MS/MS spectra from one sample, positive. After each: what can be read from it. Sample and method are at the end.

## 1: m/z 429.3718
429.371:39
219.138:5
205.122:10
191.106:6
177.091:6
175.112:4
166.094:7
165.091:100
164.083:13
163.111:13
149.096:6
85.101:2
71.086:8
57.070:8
Composition C29H49O2+; not identified further. Confidence 0.99. RT = 10.9 min.
Chance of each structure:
- Cc1c(C)c2c(c(C)c1O)C=CC(C)(CCCC(C)CCCC(C)CCCC(C)C)O2 as [M+H]+: 12%
- Tocopherylquinone, CC1=C(C)C(=O)C(CCC(C)(O)CCCC(C)CCCC(C)CCCC(C)C)=C(C)C1=O as [M+H-H2O]+: 9%
- Cc1c(C)c2c(c(C)c1O)CCC(C)(CCCC(C)CCCC(C)CCCC(C)(C)O)O2 as [M+H-H2O]+: 4%
- 13-hydroxy-alpha-tocopherol, Cc1c(C)c2c(c(C)c1O)CCC(C)(CCCC(C)CCCC(C)CCCC(C)CO)O2 as [M+H-H2O]+: 3%
- something else: 72%
Fragment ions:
- m/z 429.371 C29H49O2+ precursor
- m/z 219.138 C14H19O2+
- m/z 205.122 C13H17O2+
- m/z 191.106 C12H15O2+
- m/z 177.091 C11H13O2+
- m/z 175.112 C12H15O+
- m/z 165.091 C10H13O2+
- m/z 164.083 C10H12O2+•
- m/z 163.111 C11H15O+
- m/z 149.096 C10H13O+
- m/z 71.086 C5H11+
- m/z 57.070 C4H9+

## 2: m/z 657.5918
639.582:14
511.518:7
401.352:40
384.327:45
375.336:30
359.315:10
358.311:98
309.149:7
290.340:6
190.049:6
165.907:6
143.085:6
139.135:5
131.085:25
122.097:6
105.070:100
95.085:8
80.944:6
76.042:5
Tentative composition C42H77N2O3+. Confidence 0.65. RT = 11.0 min.
Fragment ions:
- m/z 639.582 C42H75N2O2+ (H2O lost)
- m/z 511.518 C32H67N2O2+
- m/z 401.352 C26H45N2O+
- m/z 384.327 C26H42NO+
- m/z 375.336 C24H43N2O+
- m/z 358.311 C24H40NO+
- m/z 190.049 C10H8NO3+
- m/z 143.085 C11H11+
- m/z 131.085 C10H11+
- m/z 122.097 C8H12N+
- m/z 105.070 C8H9+
- m/z 95.085 C7H11+

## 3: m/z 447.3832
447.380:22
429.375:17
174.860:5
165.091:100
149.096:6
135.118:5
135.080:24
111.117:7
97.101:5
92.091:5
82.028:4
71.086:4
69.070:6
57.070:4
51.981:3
Composition C29H51O3+; not identified further. Confidence 1.00. RT = 11.0 min.
Fragment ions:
- m/z 447.380 C29H51O3+ precursor
- m/z 165.091 C10H13O2+
- m/z 149.096 C10H13O+
- m/z 135.118 C10H15+
- m/z 135.080 C9H11O+
- m/z 111.117 C8H15+
- m/z 97.101 C7H13+
- m/z 71.086 C5H11+
- m/z 69.070 C5H9+

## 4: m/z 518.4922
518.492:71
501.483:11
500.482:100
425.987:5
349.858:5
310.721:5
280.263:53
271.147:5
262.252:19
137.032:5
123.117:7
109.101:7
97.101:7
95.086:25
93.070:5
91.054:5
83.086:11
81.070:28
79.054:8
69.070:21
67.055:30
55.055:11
Composition C34H64NO2+; not identified further. Confidence 0.93. RT = 11.2 min.
Fragment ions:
- m/z 518.492 C34H64NO2+ precursor
- m/z 500.482 C34H62NO+ (H2O lost)
- m/z 280.263 C18H34NO+
- m/z 262.252 C18H32N+
- m/z 123.117 C9H15+
- m/z 109.101 C8H13+
- m/z 97.101 C7H13+
- m/z 95.086 C7H11+
- m/z 93.070 C7H9+
- m/z 91.054 C7H7+
- m/z 83.086 C6H11+
- m/z 81.070 C6H9+
- m/z 79.054 C6H7+
- m/z 69.070 C5H9+
- m/z 67.055 C5H7+
- m/z 55.055 C4H7+

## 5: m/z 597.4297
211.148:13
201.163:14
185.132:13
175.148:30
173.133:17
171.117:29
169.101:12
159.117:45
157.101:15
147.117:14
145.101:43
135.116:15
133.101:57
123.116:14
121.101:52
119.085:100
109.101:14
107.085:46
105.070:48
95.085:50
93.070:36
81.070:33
Tentative composition C41H57O3+. Confidence 0.54. RT = 11.7 min.
Fragment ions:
- m/z 211.148 C16H19+
- m/z 201.163 C15H21+
- m/z 185.132 C14H17+
- m/z 175.148 C13H19+
- m/z 173.133 C13H17+
- m/z 171.117 C13H15+
- m/z 169.101 C13H13+
- m/z 159.117 C12H15+
- m/z 157.101 C12H13+
- m/z 147.117 C11H15+
- m/z 145.101 C11H13+
- m/z 135.116 C10H15+
- m/z 133.101 C10H13+
- m/z 123.116 C9H15+
- m/z 121.101 C9H13+
- m/z 119.085 C9H11+
- m/z 109.101 C8H13+
- m/z 107.085 C8H11+
- m/z 105.070 C8H9+
- m/z 95.085 C7H11+
- m/z 93.070 C7H9+
- m/z 81.070 C6H9+

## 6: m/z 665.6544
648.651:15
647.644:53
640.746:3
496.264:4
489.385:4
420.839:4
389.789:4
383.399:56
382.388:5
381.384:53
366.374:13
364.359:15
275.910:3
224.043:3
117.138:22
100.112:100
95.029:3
C42H85N2O3+; most likely C42H84N2O3 as [M+H]+. No structure assigned. Confidence 0.98. RT = 11.9 min.
Chance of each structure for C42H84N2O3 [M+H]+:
- CCCCCCCCCCCCCCCCCC(=O)NCCCCCCNC(=O)CCCCCCCCCCC(O)CCCCCC (in silico): 18%
- CCCCCCCCCCCCCCCCCC(=O)NCCCCCCNC(=O)CC(O)CCCCCCCCCCCCCCC (in silico): 3%
- something else: 79%
Fragment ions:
- m/z 647.644 C42H83N2O2+ (H2O lost)
- m/z 383.399 C24H51N2O+
- m/z 381.384 C24H49N2O+
- m/z 366.374 C24H48NO+
- m/z 117.138 C6H17N2+
- m/z 100.112 C6H14N+

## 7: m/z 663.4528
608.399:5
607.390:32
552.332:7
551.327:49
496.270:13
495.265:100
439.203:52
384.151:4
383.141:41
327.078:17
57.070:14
C42H63O4P, seen as [M+H]+. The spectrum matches Tris(2,4-di-tert-butylphenyl)phosphate, CC(C)(C)c1ccc(OP(=O)(Oc2ccc(C(C)(C)C)cc2C(C)(C)C)Oc2ccc(C(C)(C)C)cc2C(C)(C)C)c(C(C)(C)C)c1 (MSI level 2). Isomers are not excluded. RT = 11.9 min.
Fragment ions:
- m/z 607.390 C38H56O4P+ (C4H8 lost)
- m/z 551.327 C34H48O4P+
- m/z 495.265 C30H40O4P+
- m/z 439.203 C26H32O4P+
- m/z 383.141 C22H24O4P+
- m/z 327.078 C18H16O4P+

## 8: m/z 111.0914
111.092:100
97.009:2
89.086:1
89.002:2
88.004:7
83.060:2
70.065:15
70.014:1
Composition C6H11N2+; not identified further. Confidence 1.00. RT = 12.0 min.
Fragment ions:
- m/z 111.092 C6H11N2+ precursor
- m/z 83.060 C4H7N2+ (C2H4 lost)
- m/z 70.065 C4H8N+ (C2H3N lost)

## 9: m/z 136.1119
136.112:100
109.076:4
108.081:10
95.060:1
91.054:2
Composition C9H14N+; not identified further. Confidence 0.99. RT = 12.5 min.
Fragment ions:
- m/z 136.112 C9H14N+ precursor
- m/z 108.081 C7H10N+ (C2H4 lost)
- m/z 91.054 C7H7+ (C2H7N lost)

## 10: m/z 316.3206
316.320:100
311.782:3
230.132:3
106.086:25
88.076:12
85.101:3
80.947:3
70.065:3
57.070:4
Composition C19H42NO2+; not identified further. Confidence 1.00. RT = 12.7 min.
Fragment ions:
- m/z 316.320 C19H42NO2+ precursor
- m/z 85.101 C6H13+
- m/z 57.070 C4H9+

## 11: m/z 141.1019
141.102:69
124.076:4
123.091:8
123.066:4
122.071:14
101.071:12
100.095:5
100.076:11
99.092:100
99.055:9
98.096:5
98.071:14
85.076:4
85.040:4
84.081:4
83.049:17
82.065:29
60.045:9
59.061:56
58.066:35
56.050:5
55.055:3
Composition C7H13N2O+; not identified further. Confidence 1.00. RT = 12.8 min.
Fragment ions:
- m/z 141.102 C7H13N2O+ precursor
- m/z 123.091 C7H11N2+ (H2O lost)
- m/z 101.071 C4H9N2O+ (C3H4 lost)
- m/z 100.076 C5H10NO+ (C2H3N lost)
- m/z 99.092 C5H11N2+ (C2H2O lost)
- m/z 99.055 C4H7N2O+ (C3H6 lost)
- m/z 98.096 C6H12N+ (HNCO lost)
- m/z 83.049 C5H7O+ (C2H6N2 lost)
- m/z 82.065 C5H8N+ (C2H5NO lost)
- m/z 60.045 C2H6NO+ (C5H7N lost)
- m/z 59.061 C2H7N2+ (C5H6O lost)
- m/z 58.066 C3H8N+ (C4H5NO lost)
- m/z 56.050 C3H6N+ (C4H7NO lost)

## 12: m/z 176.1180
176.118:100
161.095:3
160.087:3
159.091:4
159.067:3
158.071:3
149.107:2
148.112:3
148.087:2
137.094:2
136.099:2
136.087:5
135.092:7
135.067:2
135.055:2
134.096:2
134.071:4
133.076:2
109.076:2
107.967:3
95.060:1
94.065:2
Composition C10H14N3+; not identified further. Confidence 0.99. RT = 12.8 min.
Fragment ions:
- m/z 176.118 C10H14N3+ precursor
- m/z 161.095 C9H11N3+•
- m/z 160.087 C9H10N3+ (CH4 lost)
- m/z 159.091 C10H11N2+ (NH3 lost)
- m/z 149.107 C9H13N2+ (HCN lost)
- m/z 148.087 C8H10N3+ (C2H4 lost)
- m/z 136.099 C8H12N2+•
- m/z 136.087 C7H10N3+ (C3H4 lost)
- m/z 135.092 C8H11N2+ (C2H3N lost)
- m/z 134.096 C9H12N+ (CH2N2 lost)
- m/z 134.071 C7H8N3+ (C3H6 lost)
- m/z 133.076 C8H9N2+ (C2H5N lost)
- m/z 109.076 C6H9N2+ (C4H5N lost)
- m/z 95.060 C5H7N2+ (C5H7N lost)
- m/z 94.065 C6H8N+ (C4H6N2 lost)

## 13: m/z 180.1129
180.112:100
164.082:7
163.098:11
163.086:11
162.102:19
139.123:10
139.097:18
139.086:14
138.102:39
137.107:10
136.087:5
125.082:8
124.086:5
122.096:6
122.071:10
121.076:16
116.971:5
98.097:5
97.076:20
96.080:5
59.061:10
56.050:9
Composition C9H14N3O+; not identified further. Confidence 0.99. RT = 12.8 min.
Fragment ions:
- m/z 180.112 C9H14N3O+ precursor
- m/z 164.082 C8H10N3O+ (CH4 lost)
- m/z 163.086 C9H11N2O+ (NH3 lost)
- m/z 162.102 C9H12N3+ (H2O lost)
- m/z 139.086 C7H11N2O+ (C2H3N lost)
- m/z 138.102 C7H12N3+ (C2H2O lost)
- m/z 137.107 C8H13N2+ (HNCO lost)
- m/z 136.087 C7H10N3+ (C2H4O lost)
- m/z 124.086 C6H10N3+ (C3H4O lost)
- m/z 122.096 C8H12N+ (CH2N2O lost)
- m/z 122.071 C6H8N3+ (C3H6O lost)
- m/z 121.076 C7H9N2+ (C2H5NO lost)
- m/z 98.097 C6H12N+ (C3H2N2O lost)
- m/z 97.076 C5H9N2+ (C4H5NO lost)
- m/z 96.080 C6H10N+ (C3H4N2O lost)
- m/z 59.061 C2H7N2+
- m/z 56.050 C3H6N+

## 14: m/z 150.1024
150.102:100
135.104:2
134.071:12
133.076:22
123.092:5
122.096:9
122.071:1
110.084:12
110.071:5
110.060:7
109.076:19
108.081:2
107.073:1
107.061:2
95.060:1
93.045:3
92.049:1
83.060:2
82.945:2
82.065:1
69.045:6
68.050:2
Composition C8H12N3+; not identified further. Confidence 1.00. RT = 12.8 min.
Fragment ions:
- m/z 150.102 C8H12N3+ precursor
- m/z 134.071 C7H8N3+ (CH4 lost)
- m/z 133.076 C8H9N2+ (NH3 lost)
- m/z 123.092 C7H11N2+ (HCN lost)
- m/z 110.071 C5H8N3+ (C3H4 lost)
- m/z 109.076 C6H9N2+ (C2H3N lost)
- m/z 108.081 C7H10N+ (CH2N2 lost)
- m/z 107.061 C6H7N2+ (C2H5N lost)
- m/z 95.060 C5H7N2+ (C3H5N lost)
- m/z 93.045 C5H5N2+ (C3H7N lost)
- m/z 92.049 C6H6N+ (C2H6N2 lost)
- m/z 83.060 C4H7N2+ (C4H5N lost)
- m/z 82.065 C5H8N+ (C3H4N2 lost)
- m/z 69.045 C3H5N2+ (C5H7N lost)
- m/z 68.050 C4H6N+ (C4H6N2 lost)

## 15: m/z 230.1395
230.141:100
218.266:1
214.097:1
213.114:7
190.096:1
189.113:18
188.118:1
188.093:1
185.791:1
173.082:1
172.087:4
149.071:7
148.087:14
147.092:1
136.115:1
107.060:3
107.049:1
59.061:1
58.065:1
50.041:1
Composition C12H16N5+; not identified further. Confidence 1.00. RT = 12.8 min.
Fragment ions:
- m/z 230.141 C12H16N5+ precursor
- m/z 213.114 C12H13N4+ (NH3 lost)
- m/z 189.113 C10H13N4+ (C2H3N lost)
- m/z 188.118 C11H14N3+ (CH2N2 lost)
- m/z 188.093 C9H10N5+ (C3H6 lost)
- m/z 173.082 C9H9N4+ (C3H7N lost)
- m/z 172.087 C10H10N3+ (C2H6N2 lost)
- m/z 148.087 C8H10N3+ (C4H6N2 lost)
- m/z 147.092 C9H11N2+ (C3H5N3 lost)
- m/z 107.060 C6H7N2+
- m/z 59.061 C2H7N2+
- m/z 58.065 C3H8N+

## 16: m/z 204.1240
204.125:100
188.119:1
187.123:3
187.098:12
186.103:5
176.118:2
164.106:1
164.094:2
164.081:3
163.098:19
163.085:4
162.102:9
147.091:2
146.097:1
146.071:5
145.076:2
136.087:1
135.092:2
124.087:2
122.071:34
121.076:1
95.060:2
Composition C10H14N5+; not identified further. Confidence 0.99. RT = 12.8 min.
Fragment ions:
- m/z 204.125 C10H14N5+ precursor
- m/z 187.098 C10H11N4+ (NH3 lost)
- m/z 164.094 C7H10N5+ (C3H4 lost)
- m/z 163.098 C8H11N4+ (C2H3N lost)
- m/z 163.085 C7H9N5+•
- m/z 162.102 C9H12N3+ (CH2N2 lost)
- m/z 147.091 C9H11N2+ (CH3N3 lost)
- m/z 146.071 C8H8N3+ (C2H6N2 lost)
- m/z 145.076 C9H9N2+ (CH5N3 lost)
- m/z 136.087 C7H10N3+ (C3H4N2 lost)
- m/z 135.092 C8H11N2+ (C2H3N3 lost)
- m/z 124.087 C6H10N3+ (C4H4N2 lost)
- m/z 122.071 C6H8N3+ (C4H6N2 lost)
- m/z 95.060 C5H7N2+

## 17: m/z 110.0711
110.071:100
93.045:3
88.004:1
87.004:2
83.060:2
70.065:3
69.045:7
Composition C5H8N3+; not identified further. Confidence 1.00. RT = 12.8 min.
Fragment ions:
- m/z 110.071 C5H8N3+ precursor
- m/z 93.045 C5H5N2+ (NH3 lost)
- m/z 83.060 C4H7N2+ (HCN lost)
- m/z 70.065 C4H8N+ (CN2 lost)
- m/z 69.045 C3H5N2+ (C2H3N lost)

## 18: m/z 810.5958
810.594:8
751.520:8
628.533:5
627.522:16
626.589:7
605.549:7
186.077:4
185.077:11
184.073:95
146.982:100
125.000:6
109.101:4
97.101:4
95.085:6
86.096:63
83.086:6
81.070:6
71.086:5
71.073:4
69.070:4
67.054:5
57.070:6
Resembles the [M+Na]+ spectrum of PC 34:1 (m/z 782.5670); the precursor differs by +C2H4. Ion C44H86NNaO8P+, neutral C44H86NO8P. The scaffold is a hypothesis. RT = 12.8 min.
Fragment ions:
- m/z 810.594 C44H86NNaO8P+ precursor
- m/z 146.982 C2H5NaO4P+
- m/z 109.101 C8H13+
- m/z 97.101 C7H13+
- m/z 95.085 C7H11+
- m/z 86.096 C5H12N+
- m/z 83.086 C6H11+
- m/z 81.070 C6H9+
- m/z 71.086 C5H11+

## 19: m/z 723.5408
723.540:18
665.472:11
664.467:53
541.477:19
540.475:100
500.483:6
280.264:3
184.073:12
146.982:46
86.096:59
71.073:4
C39H77N2NaO6P+; most likely C39H77N2O6P as [M+Na]+. No structure assigned. Confidence 0.98. RT = 12.8 min.
Fragment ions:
- m/z 723.540 C39H77N2NaO6P+ precursor
- m/z 664.467 C36H68NNaO6P+ (C3H9N lost)
- m/z 540.475 C34H63NNaO2+
- m/z 500.483 C34H62NO+
- m/z 146.982 C2H5NaO4P+
- m/z 86.096 C5H12N+

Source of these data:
Species: Homo sapiens
MS platform: Q Exactive
Study design: NIST SRM 1950 human serum was extracted and serially diluted to benchmark feature-based molecular networking. Dilution factors were run in triplicate with control samples, blanks, QCs and washes.
Dose: dilution factor 1
Material: serum (NIST SRM 1950)
Extract: 80% ethanol
Method: C18 Polar column, Q Exactive, LC-MS/MS
Study: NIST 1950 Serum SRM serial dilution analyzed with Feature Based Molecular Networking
